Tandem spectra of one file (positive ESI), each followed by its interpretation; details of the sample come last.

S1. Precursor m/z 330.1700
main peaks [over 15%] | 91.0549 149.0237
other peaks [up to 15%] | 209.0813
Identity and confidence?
The ion is C19H24NO4+. RT 1.6 min. Collision energy 27.5.
Assigned peaks: 91.0549 = C7H7+ | 149.0237 = C8H5O3+ | 209.0813 = C11H13O4+

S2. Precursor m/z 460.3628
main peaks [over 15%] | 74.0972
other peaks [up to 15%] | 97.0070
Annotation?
The ion is C23H51NNaO6+. This ion alone may not settle the call. RT 3.9 min. Collision energy 27.5.
Assigned peaks: 74.0972 = C4H12N+

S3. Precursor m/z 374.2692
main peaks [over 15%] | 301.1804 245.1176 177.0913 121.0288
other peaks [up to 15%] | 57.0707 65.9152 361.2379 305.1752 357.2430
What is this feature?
Ion C23H36NO3+, likely [M+NH4]+ of C23H32O3; structure open. RT 4.0 min. Collision energy 27.5.
Assigned peaks: 57.0707 = C4H9+ | 121.0288 = C7H5O2+ | 177.0913 = C11H13O2+ | 245.1176 = C15H17O3+ | 301.1804 = C19H25O3+ | 357.2430 = C23H33O3+

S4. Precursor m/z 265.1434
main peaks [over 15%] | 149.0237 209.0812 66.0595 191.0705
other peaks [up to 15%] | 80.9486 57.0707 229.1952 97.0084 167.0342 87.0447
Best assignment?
Ion C15H21O4+, likely [M+H]+ of C15H20O4; structure open. Likely class: Benzene and substituted derivatives. RT 1.6 min. Collision energy 27.5.
Assigned peaks: 57.0707 = C4H9+ | 87.0447 = C4H7O2+ | 149.0237 = C8H5O3+ | 167.0342 = C8H7O4+ | 191.0705 = C11H11O3+ | 209.0812 = C11H13O4+

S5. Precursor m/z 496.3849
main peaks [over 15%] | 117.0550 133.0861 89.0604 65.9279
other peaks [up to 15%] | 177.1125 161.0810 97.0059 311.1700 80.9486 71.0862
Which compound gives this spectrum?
Ion C25H54NO8+, likely [M+NH4]+ of C25H50O8; structure open. RT 2.6 min. Collision energy 27.5.
Assigned peaks: 71.0862 = C5H11+ | 89.0604 = C4H9O2+ | 117.0550 = C5H9O3+ | 133.0861 = C6H13O3+ | 161.0810 = C7H13O4+ | 177.1125 = C8H17O4+
Possible structures for C25H50O8 [M+NH4]+ (probability): CCCCCCCCCCCCOCCOCCOCCOCCOCCOCC(=O)OC (51%) | not listed (49%)

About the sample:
Species: Homo sapiens
Instrument: Thermo Q Exactive Orbitrap
Study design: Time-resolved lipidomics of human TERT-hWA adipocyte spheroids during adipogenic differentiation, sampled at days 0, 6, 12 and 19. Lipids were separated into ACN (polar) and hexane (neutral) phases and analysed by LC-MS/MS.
Time: day 12
Material: Adipocyte spheroids
Strain: TERT-hWA
Extract: hexane phase
Treatment: adipogenic differentiation cocktail
Method: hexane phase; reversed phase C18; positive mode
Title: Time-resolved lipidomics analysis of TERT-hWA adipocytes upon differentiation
